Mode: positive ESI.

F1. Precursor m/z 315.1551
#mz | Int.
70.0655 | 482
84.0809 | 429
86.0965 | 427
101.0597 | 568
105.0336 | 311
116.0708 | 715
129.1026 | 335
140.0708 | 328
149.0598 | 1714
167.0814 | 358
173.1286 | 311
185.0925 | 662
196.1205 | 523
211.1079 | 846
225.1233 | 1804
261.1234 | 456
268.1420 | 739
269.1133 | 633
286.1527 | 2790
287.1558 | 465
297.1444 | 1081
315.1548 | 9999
Ion formula probably C14H23N2O6+. Confidence 0.81. RT 0.7 min.
Assigned peaks: 70.0655 = C4H8N+; 84.0809 = C5H10N+; 86.0965 = C5H12N+; 101.0597 = C5H9O2+; 105.0336 = C7H5O+; 116.0708 = C5H10NO2+; 129.1026 = C6H13N2O+; 140.0708 = C7H10NO2+; 149.0598 = C9H9O2+; 167.0814 = C8H11N2O2+; 173.1286 = C8H17N2O2+; 185.0925 = C8H13N2O3+; 196.1205 = C10H16N2O2+•; 211.1079 = C10H15N2O3+; 225.1233 = C11H17N2O3+; 261.1234 = C14H17N2O3+; 268.1420 = C13H20N2O4+•; 269.1133 = C12H17N2O5+; 286.1527 = C13H22N2O5+•; 297.1444 = C14H21N2O5+; 315.1548 = precursor

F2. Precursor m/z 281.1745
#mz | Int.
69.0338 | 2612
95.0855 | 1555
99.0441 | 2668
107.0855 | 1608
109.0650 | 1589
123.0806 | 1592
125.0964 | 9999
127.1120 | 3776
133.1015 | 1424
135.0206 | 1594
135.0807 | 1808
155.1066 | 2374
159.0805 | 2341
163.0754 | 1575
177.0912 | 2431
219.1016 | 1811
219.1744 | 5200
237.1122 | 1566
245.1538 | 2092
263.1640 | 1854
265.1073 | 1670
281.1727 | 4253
Ion formula C16H25O4+; adduct and structure open. Confidence 0.96. RT 3.6 min.
Assigned peaks: 69.0338 = C4H5O+; 95.0855 = C7H11+; 99.0441 = C5H7O2+; 107.0855 = C8H11+; 109.0650 = C7H9O+; 123.0806 = C8H11O+; 125.0964 = C8H13O+; 127.1120 = C8H15O+; 133.1015 = C10H13+; 135.0807 = C9H11O+; 155.1066 = C9H15O2+; 163.0754 = C10H11O2+; 177.0912 = C11H13O2+; 219.1016 = C13H15O3+; 219.1744 = C15H23O+; 237.1122 = C13H17O4+; 245.1538 = C16H21O2+; 263.1640 = C16H23O3+; 281.1727 = precursor

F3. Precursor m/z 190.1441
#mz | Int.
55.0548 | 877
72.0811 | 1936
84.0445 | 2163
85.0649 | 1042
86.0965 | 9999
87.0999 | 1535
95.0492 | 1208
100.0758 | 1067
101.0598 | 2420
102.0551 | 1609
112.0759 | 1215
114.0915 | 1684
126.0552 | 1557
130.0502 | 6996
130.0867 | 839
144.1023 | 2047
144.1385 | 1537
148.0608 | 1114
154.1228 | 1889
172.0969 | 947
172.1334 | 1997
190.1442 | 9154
C9H20NO3+; most likely C9H19NO3 as [M+H]+. No structure assigned. Confidence 0.94. RT 0.4 min.
Assigned peaks: 55.0548 = C4H7+; 72.0811 = C4H10N+; 84.0445 = C4H6NO+; 85.0649 = C5H9O+; 86.0965 = C5H12N+; 95.0492 = C6H7O+; 100.0758 = C5H10NO+; 101.0598 = C5H9O2+; 102.0551 = C4H8NO2+; 112.0759 = C6H10NO+; 114.0915 = C6H12NO+; 130.0867 = C6H12NO2+; 144.1023 = C7H14NO2+; 144.1385 = C8H18NO+; 154.1228 = C9H16NO+; 172.1334 = C9H18NO2+; 190.1442 = precursor
Candidates for C9H19NO3 [M+H]+, with the chance of each: CC(C)CC(NC(C)CO)C(=O)O: 0.14; something else: 0.86

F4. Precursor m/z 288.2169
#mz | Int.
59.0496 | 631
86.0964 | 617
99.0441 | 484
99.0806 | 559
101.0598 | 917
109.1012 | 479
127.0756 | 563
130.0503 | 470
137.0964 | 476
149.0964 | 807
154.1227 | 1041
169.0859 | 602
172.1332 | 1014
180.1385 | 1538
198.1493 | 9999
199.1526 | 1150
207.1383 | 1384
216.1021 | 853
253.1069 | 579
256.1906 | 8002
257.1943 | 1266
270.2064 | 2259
Ion formula C15H30NO4+; adduct and structure open. Confidence 0.98. RT 2.4 min.
Assigned peaks: 59.0496 = C3H7O+; 86.0964 = C5H12N+; 99.0441 = C5H7O2+; 99.0806 = C6H11O+; 101.0598 = C5H9O2+; 109.1012 = C8H13+; 127.0756 = C7H11O2+; 130.0503 = C5H8NO3+; 137.0964 = C9H13O+; 149.0964 = C10H13O+; 154.1227 = C9H16NO+; 172.1332 = C9H18NO2+; 198.1493 = C11H20NO2+; 207.1383 = C13H19O2+; 256.1906 = C14H26NO3+; 270.2064 = C15H28NO3+

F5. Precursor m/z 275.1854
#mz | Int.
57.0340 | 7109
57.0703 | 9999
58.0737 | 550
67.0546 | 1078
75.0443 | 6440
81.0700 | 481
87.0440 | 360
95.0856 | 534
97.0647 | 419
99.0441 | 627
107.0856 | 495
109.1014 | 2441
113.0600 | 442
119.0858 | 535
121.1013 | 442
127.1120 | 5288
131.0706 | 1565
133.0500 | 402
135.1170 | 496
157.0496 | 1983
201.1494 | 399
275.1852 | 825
Ion formula C14H27O5+; adduct and structure open. Class: Glycerolipids. Confidence 1.00. RT 3.8 min.
Assigned peaks: 57.0340 = C3H5O+; 57.0703 = C4H9+; 67.0546 = C5H7+; 75.0443 = C3H7O2+; 81.0700 = C6H9+; 95.0856 = C7H11+; 97.0647 = C6H9O+; 99.0441 = C5H7O2+; 107.0856 = C8H11+; 109.1014 = C8H13+; 113.0600 = C6H9O2+; 119.0858 = C9H11+; 121.1013 = C9H13+; 127.1120 = C8H15O+; 131.0706 = C6H11O3+; 133.0500 = C5H9O4+; 135.1170 = C10H15+; 275.1852 = precursor
Candidates for C14H28O6 [M+H-H2O]+, with the chance of each: [3-(2,3-dihydroxypropoxy)-2-hydroxypropyl] octanoate, CCCCCCCC(=O)OCC(O)COCC(O)CO: 0.30; [1-(2,3-dihydroxypropoxy)-3-hydroxypropan-2-yl] octanoate, CCCCCCCC(=O)OC(CO)COCC(O)CO: 0.05; something else: 0.65
